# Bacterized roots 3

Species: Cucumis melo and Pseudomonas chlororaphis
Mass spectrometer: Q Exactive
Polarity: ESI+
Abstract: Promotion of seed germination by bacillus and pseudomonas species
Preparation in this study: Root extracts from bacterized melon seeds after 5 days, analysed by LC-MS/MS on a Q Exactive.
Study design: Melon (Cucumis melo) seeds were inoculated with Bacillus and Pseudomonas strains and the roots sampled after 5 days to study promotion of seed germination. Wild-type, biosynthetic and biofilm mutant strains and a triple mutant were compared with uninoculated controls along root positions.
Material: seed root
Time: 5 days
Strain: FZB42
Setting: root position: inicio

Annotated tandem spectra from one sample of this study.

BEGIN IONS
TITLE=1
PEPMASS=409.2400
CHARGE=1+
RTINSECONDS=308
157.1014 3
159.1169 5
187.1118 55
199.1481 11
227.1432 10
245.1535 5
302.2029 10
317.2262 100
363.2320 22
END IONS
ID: Ion formula C26H33O4+; adduct and structure open.
Annotated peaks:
- 363.2320 C25H31O2+
- 317.2262 C24H29+
- 245.1535 C16H21O2+
- 227.1432 C16H19O+
- 199.1481 C15H19+
- 187.1118 C13H15O+
- 159.1169 C12H15+

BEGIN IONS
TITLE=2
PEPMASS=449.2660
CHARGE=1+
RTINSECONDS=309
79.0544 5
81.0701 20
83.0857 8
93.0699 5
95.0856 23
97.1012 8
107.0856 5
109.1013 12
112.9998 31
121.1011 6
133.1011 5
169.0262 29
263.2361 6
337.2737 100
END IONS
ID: C22H42O7P+; most likely C22H41O7P as [M+H]+. No structure assigned.
Annotated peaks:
- 337.2737 C21H37O3+
- 263.2361 C18H31O+
- 169.0262 C4H10O5P+
- 133.1011 C10H13+
- 121.1011 C9H13+
- 112.9998 CH6O4P+
- 109.1013 C8H13+
- 107.0856 C8H11+
- 97.1012 C7H13+
- 95.0856 C7H11+
- 93.0699 C7H9+
- 83.0857 C6H11+
- 81.0701 C6H9+
- 79.0544 C6H7+
Possible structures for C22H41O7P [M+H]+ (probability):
- CCCCCC=CCC=CCCCCCCCC(=O)OCC(O)COP(=O)(O)OC, p=0.44
- CCCCCC=CCC=CCCCCCCCC(=O)OC(CO)COP(=O)(O)OC (in silico), p=0.05
- something else, p=0.51

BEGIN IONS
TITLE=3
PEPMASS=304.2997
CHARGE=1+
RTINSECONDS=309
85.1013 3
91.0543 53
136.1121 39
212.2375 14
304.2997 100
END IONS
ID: C21H38N+; most likely C21H38N as [M]+. No structure assigned.
Annotated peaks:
- 304.2997 C21H38N+ precursor
- 212.2375 C14H30N+
- 136.1121 C9H14N+
- 91.0543 C7H7+
- 85.1013 C6H13+
Possible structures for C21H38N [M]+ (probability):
- Benzododecinium, CCCCCCCCCCCC[N+](C)(C)Cc1ccccc1, p=0.30
- benzyl-dodecan-2-yl-dimethylazanium, CCCCCCCCCCC(C)[N+](C)(C)Cc1ccccc1, p=0.05
- something else, p=0.65

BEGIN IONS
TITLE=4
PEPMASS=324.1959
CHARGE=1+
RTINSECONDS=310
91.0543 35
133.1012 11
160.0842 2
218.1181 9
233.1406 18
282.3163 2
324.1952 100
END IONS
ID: Ion formula C21H26NO2+; adduct and structure open.
Annotated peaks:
- 324.1952 C21H26NO2+ precursor
- 233.1406 C14H19NO2+•
- 218.1181 C13H16NO2+
- 133.1012 C10H13+
- 91.0543 C7H7+

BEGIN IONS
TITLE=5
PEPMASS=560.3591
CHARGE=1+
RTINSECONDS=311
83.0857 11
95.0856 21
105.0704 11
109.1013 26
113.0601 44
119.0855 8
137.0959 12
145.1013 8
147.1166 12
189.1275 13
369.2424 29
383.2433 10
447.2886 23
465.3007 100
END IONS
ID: C32H50NO7+; most likely C32H46O7 as [M+NH4]+. No structure assigned.
Annotated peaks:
- 465.3007 C30H41O4+
- 447.2886 C30H39O3+
- 383.2433 C21H35O6+
- 369.2424 C24H33O3+
- 189.1275 C13H17O+
- 147.1166 C11H15+
- 145.1013 C11H13+
- 137.0959 C9H13O+
- 119.0855 C9H11+
- 113.0601 C6H9O2+
- 109.1013 C8H13+
- 105.0704 C8H9+
- 95.0856 C7H11+
- 83.0857 C6H11+
Possible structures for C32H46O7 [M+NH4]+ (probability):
- CC(=O)OC(C)(C)C=CC(=O)C(C)(O)C1C(O)CC2(C)C3CC=C4C(C=C(O)CC4(C)C)C3(C)C(=O)CC12C, p=0.18
- 16-deoxycucurbitacin B, CC(=O)OC(C)(C)C=CC(=O)C(C)(O)C1CCC2(C)C3CC=C4C(CC(O)C(=O)C4(C)C)C3(C)C(=O)CC12C, p=0.05
- something else, p=0.77

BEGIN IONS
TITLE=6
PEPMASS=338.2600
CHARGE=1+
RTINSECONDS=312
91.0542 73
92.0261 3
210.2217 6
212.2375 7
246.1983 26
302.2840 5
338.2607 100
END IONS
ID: Ion formula C21H37ClN+; adduct and structure open.
Annotated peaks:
- 338.2607 C21H37ClN+ precursor
- 302.2840 C21H36N+
- 246.1983 C14H29ClN+
- 212.2375 C14H30N+
- 210.2217 C14H28N+
- 92.0261 C3H7ClN+
- 91.0542 C7H7+

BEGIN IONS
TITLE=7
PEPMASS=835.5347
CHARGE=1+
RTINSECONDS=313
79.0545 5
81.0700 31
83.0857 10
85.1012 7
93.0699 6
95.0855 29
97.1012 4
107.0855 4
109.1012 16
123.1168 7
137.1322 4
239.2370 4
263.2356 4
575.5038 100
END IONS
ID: C43H80O13P+; most likely C43H79O13P as [M+H]+. No structure assigned.
Annotated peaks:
- 575.5038 C37H67O4+
- 239.2370 C16H31O+
- 123.1168 C9H15+
- 109.1012 C8H13+
- 107.0855 C8H11+
- 97.1012 C7H13+
- 95.0855 C7H11+
- 93.0699 C7H9+
- 85.1012 C6H13+
- 83.0857 C6H11+
- 81.0700 C6H9+
- 79.0545 C6H7+

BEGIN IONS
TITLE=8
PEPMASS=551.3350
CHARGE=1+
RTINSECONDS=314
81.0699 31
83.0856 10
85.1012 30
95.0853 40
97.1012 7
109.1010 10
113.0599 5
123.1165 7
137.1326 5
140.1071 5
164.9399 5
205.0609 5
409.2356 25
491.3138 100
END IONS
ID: C32H48NaO6+; most likely C32H48O6 as [M+Na]+. No structure assigned.
Annotated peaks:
- 491.3138 C30H44NaO4+
- 137.1326 C10H17+
- 123.1165 C9H15+
- 113.0599 C6H9O2+
- 109.1010 C8H13+
- 97.1012 C7H13+
- 95.0853 C7H11+
- 85.1012 C6H13+
- 83.0856 C6H11+
- 81.0699 C6H9+

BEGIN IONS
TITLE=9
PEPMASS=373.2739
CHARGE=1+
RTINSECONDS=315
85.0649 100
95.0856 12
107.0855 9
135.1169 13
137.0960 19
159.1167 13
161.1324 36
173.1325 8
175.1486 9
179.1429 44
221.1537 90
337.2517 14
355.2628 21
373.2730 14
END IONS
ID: Ion formula C24H37O3+; adduct and structure open. Class: Steroids and steroid derivatives.
Annotated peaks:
- 373.2730 C24H37O3+ precursor
- 355.2628 C24H35O2+
- 337.2517 C24H33O+
- 221.1537 C14H21O2+
- 179.1429 C12H19O+
- 175.1486 C13H19+
- 173.1325 C13H17+
- 161.1324 C12H17+
- 159.1167 C12H15+
- 137.0960 C9H13O+
- 135.1169 C10H15+
- 107.0855 C8H11+
- 95.0856 C7H11+
- 85.0649 C5H9O+

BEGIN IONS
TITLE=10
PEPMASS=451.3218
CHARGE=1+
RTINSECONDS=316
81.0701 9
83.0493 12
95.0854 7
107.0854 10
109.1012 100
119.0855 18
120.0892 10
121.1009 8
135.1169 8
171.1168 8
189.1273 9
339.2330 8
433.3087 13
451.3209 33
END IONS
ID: Precursor ion composition C30H43O3+; no structure assigned.
Annotated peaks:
- 451.3209 C30H43O3+ precursor
- 433.3087 C30H41O2+
- 339.2330 C23H31O2+
- 189.1273 C13H17O+
- 171.1168 C13H15+
- 135.1169 C10H15+
- 121.1009 C9H13+
- 119.0855 C9H11+
- 109.1012 C8H13+
- 107.0854 C8H11+
- 95.0854 C7H11+
- 83.0493 C5H7O+
- 81.0701 C6H9+

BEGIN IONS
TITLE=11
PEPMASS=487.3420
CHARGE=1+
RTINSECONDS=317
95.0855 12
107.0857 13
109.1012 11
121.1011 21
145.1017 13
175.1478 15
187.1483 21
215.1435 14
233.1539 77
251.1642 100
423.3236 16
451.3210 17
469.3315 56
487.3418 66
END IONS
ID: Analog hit: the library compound | CC(=CCCC(CO)C1CCC2(C)C3=C(CCC12C)C1(C)CCC(=O)C(C)(C)C1CC3)C(=O)O | [M+H]+ | delta +15.9949 | +O. Formula C30H46O5, [M+H]+. Likely change: an extra oxygen (hydroxylated or oxidized form). The formula is firmer than the structure.
Annotated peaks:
- 487.3418 C30H47O5+ precursor
- 469.3315 C30H45O4+
- 451.3210 C30H43O3+
- 251.1642 C15H23O3+
- 233.1539 C15H21O2+
- 215.1435 C15H19O+
- 187.1483 C14H19+
- 175.1478 C13H19+
- 145.1017 C11H13+
- 121.1011 C9H13+
- 109.1012 C8H13+
- 107.0857 C8H11+
- 95.0855 C7H11+

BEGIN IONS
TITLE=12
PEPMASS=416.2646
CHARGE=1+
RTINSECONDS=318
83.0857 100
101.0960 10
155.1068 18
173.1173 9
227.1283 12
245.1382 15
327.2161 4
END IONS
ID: C21H38NO7+; most likely C21H34O7 as [M+NH4]+. No structure assigned.
Annotated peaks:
- 245.1382 C12H21O5+
- 227.1283 C12H19O4+
- 173.1173 C9H17O3+
- 155.1068 C9H15O2+
- 101.0960 C6H13O+
- 83.0857 C6H11+

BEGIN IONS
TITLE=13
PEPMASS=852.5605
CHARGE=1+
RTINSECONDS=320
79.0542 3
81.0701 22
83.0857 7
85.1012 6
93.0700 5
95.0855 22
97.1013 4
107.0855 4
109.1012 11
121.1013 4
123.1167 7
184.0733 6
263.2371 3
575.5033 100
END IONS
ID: Level 3: PI 34:2 | C43H79O13P | [M+NH4]+. Only the total of carbons and double bonds is known.
Annotated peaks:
- 575.5033 C37H67O4+
- 123.1167 C9H15+
- 109.1012 C8H13+
- 97.1013 C7H13+
- 95.0855 C7H11+
- 93.0700 C7H9+
- 85.1012 C6H13+
- 83.0857 C6H11+
- 81.0701 C6H9+

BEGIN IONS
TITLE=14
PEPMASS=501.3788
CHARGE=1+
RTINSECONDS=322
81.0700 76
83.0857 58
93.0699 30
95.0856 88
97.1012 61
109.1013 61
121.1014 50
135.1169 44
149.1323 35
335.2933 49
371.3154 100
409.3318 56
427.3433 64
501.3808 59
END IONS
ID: Ion C28H53O7+; neutral C28H52O7, RDBE 3; structure open.
Annotated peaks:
- 501.3808 C28H53O7+ precursor
- 427.3433 C25H47O5+
- 409.3318 C25H45O4+
- 371.3154 C22H43O4+
- 335.2933 C22H39O2+
- 149.1323 C11H17+
- 135.1169 C10H15+
- 121.1014 C9H13+
- 109.1013 C8H13+
- 97.1012 C7H13+
- 95.0856 C7H11+
- 93.0699 C7H9+
- 83.0857 C6H11+
- 81.0700 C6H9+

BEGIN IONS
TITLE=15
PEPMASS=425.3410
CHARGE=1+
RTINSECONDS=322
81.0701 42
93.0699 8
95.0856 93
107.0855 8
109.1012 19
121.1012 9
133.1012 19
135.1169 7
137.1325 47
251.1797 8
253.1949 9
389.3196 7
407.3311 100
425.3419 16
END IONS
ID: Ion formula C29H45O2+; adduct and structure open.
Annotated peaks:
- 425.3419 C29H45O2+ precursor
- 407.3311 C29H43O+
- 389.3196 C29H41+
- 253.1949 C19H25+
- 251.1797 C19H23+
- 137.1325 C10H17+
- 135.1169 C10H15+
- 133.1012 C10H13+
- 121.1012 C9H13+
- 109.1012 C8H13+
- 107.0855 C8H11+
- 95.0856 C7H11+
- 93.0699 C7H9+
- 81.0701 C6H9+

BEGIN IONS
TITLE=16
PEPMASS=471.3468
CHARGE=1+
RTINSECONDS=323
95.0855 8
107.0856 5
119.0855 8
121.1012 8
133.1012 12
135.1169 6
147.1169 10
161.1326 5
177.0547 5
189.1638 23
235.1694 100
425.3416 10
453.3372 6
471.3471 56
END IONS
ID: [M+H]+ of C30H46O4. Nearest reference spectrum enoxolone, CC1(C(=O)O)CCC2(C)CCC3(C)C(=CC(=O)C4C5(C)CCC(O)C(C)(C)C5CCC43C)C2C1; the fit is partial, so an isomer is as likely. The isomer CC1(C(=O)O)CCC2(C)CCC3(C)C(=C2C1)CC(=O)C1C2(C)CCC(O)C(C)(C)C2CCC13C fits about as well.
Annotated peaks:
- 471.3471 C30H47O4+ precursor
- 453.3372 C30H45O3+
- 425.3416 C29H45O2+
- 235.1694 C15H23O2+
- 189.1638 C14H21+
- 161.1326 C12H17+
- 147.1169 C11H15+
- 135.1169 C10H15+
- 133.1012 C10H13+
- 121.1012 C9H13+
- 119.0855 C9H11+
- 107.0856 C8H11+
- 95.0855 C7H11+

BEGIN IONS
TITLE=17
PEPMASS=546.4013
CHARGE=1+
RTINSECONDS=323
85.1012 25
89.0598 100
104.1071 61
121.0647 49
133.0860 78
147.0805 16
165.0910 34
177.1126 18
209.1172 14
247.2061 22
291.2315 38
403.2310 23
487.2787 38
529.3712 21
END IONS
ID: Ion formula C29H56NO8+; adduct and structure open.
Annotated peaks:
- 529.3712 C29H53O8+
- 403.2310 C20H35O8+
- 291.2315 C19H31O2+
- 247.2061 C17H27O+
- 209.1172 C12H17O3+
- 165.0910 C10H13O2+
- 147.0805 C10H11O+
- 121.0647 C8H9O+
- 85.1012 C6H13+

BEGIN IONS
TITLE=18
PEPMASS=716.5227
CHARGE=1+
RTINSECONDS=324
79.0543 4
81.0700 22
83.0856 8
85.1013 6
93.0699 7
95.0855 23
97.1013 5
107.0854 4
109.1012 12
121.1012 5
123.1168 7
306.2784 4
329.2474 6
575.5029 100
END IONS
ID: Fragments are those of a phosphatidylethanolamine. Mass fits PE 34:2, C39H74NO8P, as [M+H]+.
Annotated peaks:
- 575.5029 C37H67O4+
- 329.2474 C22H33O2+
- 123.1168 C9H15+
- 121.1012 C9H13+
- 109.1012 C8H13+
- 97.1013 C7H13+
- 95.0855 C7H11+
- 93.0699 C7H9+
- 85.1013 C6H13+
- 83.0856 C6H11+
- 81.0700 C6H9+

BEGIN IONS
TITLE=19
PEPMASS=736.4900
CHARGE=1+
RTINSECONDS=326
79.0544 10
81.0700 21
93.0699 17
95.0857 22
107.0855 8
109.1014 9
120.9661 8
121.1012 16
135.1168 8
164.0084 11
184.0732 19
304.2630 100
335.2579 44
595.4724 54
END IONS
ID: Ion formula C41H71NO8P+; adduct and structure open.
Annotated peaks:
- 595.4724 C39H63O4+
- 335.2579 C21H35O3+
- 304.2630 C20H34NO+
- 184.0732 C5H15NO4P+
- 135.1168 C10H15+
- 121.1012 C9H13+
- 109.1014 C8H13+
- 107.0855 C8H11+
- 95.0857 C7H11+
- 93.0699 C7H9+
- 81.0700 C6H9+
- 79.0544 C6H7+

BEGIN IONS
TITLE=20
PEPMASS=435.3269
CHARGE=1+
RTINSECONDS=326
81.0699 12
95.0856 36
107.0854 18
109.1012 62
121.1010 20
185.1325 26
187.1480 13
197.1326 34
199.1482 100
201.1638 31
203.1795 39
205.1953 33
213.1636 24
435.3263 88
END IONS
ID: Ion formula C30H43O2+; adduct and structure open.
Annotated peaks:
- 435.3263 C30H43O2+ precursor
- 213.1636 C16H21+
- 205.1953 C15H25+
- 203.1795 C15H23+
- 201.1638 C15H21+
- 199.1482 C15H19+
- 197.1326 C15H17+
- 187.1480 C14H19+
- 185.1325 C14H17+
- 121.1010 C9H13+
- 109.1012 C8H13+
- 107.0854 C8H11+
- 95.0856 C7H11+
- 81.0699 C6H9+

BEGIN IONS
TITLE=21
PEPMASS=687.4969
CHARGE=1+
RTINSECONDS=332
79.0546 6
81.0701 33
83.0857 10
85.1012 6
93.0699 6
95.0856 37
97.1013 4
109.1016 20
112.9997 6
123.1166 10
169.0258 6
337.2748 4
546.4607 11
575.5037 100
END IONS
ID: C38H72O8P+; most likely C38H71O8P as [M+H]+. No structure assigned.
Annotated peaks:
- 575.5037 C37H67O4+
- 337.2748 C21H37O3+
- 169.0258 C4H10O5P+
- 123.1166 C9H15+
- 112.9997 CH6O4P+
- 109.1016 C8H13+
- 97.1013 C7H13+
- 95.0856 C7H11+
- 93.0699 C7H9+
- 85.1012 C6H13+
- 83.0857 C6H11+
- 81.0701 C6H9+
- 79.0546 C6H7+
Possible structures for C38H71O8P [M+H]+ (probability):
- CCCCCC=CCC=CCCCCCCCC(=O)OC(COC(=O)CCCCCCCCCCCCCCC)COP(=O)(O)OC, p=0.30
- CCCCCC=CCC=CCCCCCCCC(=O)OCC(COP(=O)(O)OC)OC(=O)CCCCCCCCCCCCCCC (in silico), p=0.05
- something else, p=0.65

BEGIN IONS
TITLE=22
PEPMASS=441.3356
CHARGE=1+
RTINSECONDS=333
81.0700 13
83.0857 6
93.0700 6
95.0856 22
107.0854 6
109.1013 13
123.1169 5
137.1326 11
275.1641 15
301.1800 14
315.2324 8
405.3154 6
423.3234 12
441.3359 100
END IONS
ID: Ion formula probably C29H45O3+. Another ion of the same compound would help confirm this.
Annotated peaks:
- 441.3359 C29H45O3+ precursor
- 405.3154 C29H41O+
- 315.2324 C21H31O2+
- 301.1800 C19H25O3+
- 275.1641 C17H23O3+
- 137.1326 C10H17+
- 123.1169 C9H15+
- 109.1013 C8H13+
- 107.0854 C8H11+
- 95.0856 C7H11+
- 93.0700 C7H9+
- 83.0857 C6H11+
- 81.0700 C6H9+

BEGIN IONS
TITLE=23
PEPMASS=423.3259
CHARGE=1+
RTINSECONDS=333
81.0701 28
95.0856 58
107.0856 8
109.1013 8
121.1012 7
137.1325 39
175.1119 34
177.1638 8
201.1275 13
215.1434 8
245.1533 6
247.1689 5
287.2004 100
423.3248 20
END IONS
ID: Ion formula C29H43O2+; adduct and structure open.
Annotated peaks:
- 423.3248 C29H43O2+ precursor
- 287.2004 C19H27O2+
- 247.1689 C16H23O2+
- 245.1533 C16H21O2+
- 215.1434 C15H19O+
- 201.1275 C14H17O+
- 177.1638 C13H21+
- 175.1119 C12H15O+
- 137.1325 C10H17+
- 121.1012 C9H13+
- 109.1013 C8H13+
- 107.0856 C8H11+
- 95.0856 C7H11+
- 81.0701 C6H9+

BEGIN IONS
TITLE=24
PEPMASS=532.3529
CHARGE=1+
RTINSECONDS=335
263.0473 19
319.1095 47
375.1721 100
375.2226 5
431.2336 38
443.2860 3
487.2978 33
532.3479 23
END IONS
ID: Not annotated.

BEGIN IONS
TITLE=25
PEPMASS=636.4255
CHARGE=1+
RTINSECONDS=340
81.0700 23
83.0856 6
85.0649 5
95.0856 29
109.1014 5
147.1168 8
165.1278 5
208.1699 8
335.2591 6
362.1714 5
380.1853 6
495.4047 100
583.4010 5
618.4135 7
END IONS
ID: Ion formula C32H63NO9P+; adduct and structure open.
Annotated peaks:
- 618.4135 C32H61NO8P+
- 495.4047 C30H55O5+
- 362.1714 C16H29NO6P+
- 335.2591 C21H35O3+
- 208.1699 C13H22NO+
- 165.1278 C11H17O+
- 147.1168 C11H15+
- 109.1014 C8H13+
- 95.0856 C7H11+
- 85.0649 C5H9O+
- 83.0856 C6H11+
- 81.0700 C6H9+

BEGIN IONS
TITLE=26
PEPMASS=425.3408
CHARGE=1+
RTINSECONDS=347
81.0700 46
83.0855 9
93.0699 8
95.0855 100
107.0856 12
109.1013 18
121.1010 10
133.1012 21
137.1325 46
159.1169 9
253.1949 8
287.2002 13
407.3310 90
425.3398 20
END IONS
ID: Ion formula C29H45O2+; adduct and structure open.
Annotated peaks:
- 425.3398 C29H45O2+ precursor
- 407.3310 C29H43O+
- 287.2002 C19H27O2+
- 253.1949 C19H25+
- 159.1169 C12H15+
- 137.1325 C10H17+
- 133.1012 C10H13+
- 121.1010 C9H13+
- 109.1013 C8H13+
- 107.0856 C8H11+
- 95.0855 C7H11+
- 93.0699 C7H9+
- 83.0855 C6H11+
- 81.0700 C6H9+

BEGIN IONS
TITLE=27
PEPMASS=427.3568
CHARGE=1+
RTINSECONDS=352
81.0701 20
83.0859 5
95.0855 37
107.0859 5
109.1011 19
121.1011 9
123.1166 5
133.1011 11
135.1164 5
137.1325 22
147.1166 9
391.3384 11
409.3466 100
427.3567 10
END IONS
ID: Ion formula C29H47O2+; adduct and structure open.
Annotated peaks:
- 427.3567 C29H47O2+ precursor
- 409.3466 C29H45O+
- 147.1166 C11H15+
- 137.1325 C10H17+
- 135.1164 C10H15+
- 133.1011 C10H13+
- 123.1166 C9H15+
- 121.1011 C9H13+
- 109.1011 C8H13+
- 107.0859 C8H11+
- 95.0855 C7H11+
- 83.0859 C6H11+
- 81.0701 C6H9+

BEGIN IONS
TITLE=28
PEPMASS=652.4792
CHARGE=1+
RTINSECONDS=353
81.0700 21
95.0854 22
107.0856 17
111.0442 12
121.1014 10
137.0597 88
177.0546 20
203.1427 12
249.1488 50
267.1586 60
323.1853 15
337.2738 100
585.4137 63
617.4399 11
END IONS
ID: C37H66NO8+; most likely C37H62O8 as [M+NH4]+. No structure assigned.
Annotated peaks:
- 617.4399 C37H61O7+
- 585.4137 C36H57O6+
- 337.2738 C21H37O3+
- 323.1853 C18H27O5+
- 267.1586 C15H23O4+
- 249.1488 C15H21O3+
- 203.1427 C14H19O+
- 177.0546 C10H9O3+
- 137.0597 C8H9O2+
- 121.1014 C9H13+
- 111.0442 C6H7O2+
- 107.0856 C8H11+
- 95.0854 C7H11+
- 81.0700 C6H9+

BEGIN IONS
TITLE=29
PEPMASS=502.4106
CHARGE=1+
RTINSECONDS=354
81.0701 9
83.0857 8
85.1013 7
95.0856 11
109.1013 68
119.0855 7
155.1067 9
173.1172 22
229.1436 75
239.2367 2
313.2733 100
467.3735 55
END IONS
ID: Ion formula C28H56NO6+; adduct and structure open.
Annotated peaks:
- 467.3735 C28H51O5+
- 313.2733 C19H37O3+
- 229.1436 C12H21O4+
- 173.1172 C9H17O3+
- 155.1067 C9H15O2+
- 119.0855 C9H11+
- 109.1013 C8H13+
- 95.0856 C7H11+
- 85.1013 C6H13+
- 83.0857 C6H11+
- 81.0701 C6H9+

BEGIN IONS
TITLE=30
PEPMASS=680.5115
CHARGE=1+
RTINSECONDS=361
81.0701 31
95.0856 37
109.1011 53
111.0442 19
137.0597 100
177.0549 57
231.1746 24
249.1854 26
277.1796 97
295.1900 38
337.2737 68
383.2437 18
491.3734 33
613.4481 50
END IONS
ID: C39H70NO8+; most likely C39H66O8 as [M+NH4]+. No structure assigned.
Annotated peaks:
- 613.4481 C38H61O6+
- 491.3734 C30H51O5+
- 383.2437 C21H35O6+
- 337.2737 C21H37O3+
- 295.1900 C17H27O4+
- 277.1796 C17H25O3+
- 249.1854 C16H25O2+
- 231.1746 C16H23O+
- 177.0549 C10H9O3+
- 137.0597 C8H9O2+
- 111.0442 C6H7O2+
- 109.1011 C8H13+
- 95.0856 C7H11+
- 81.0701 C6H9+
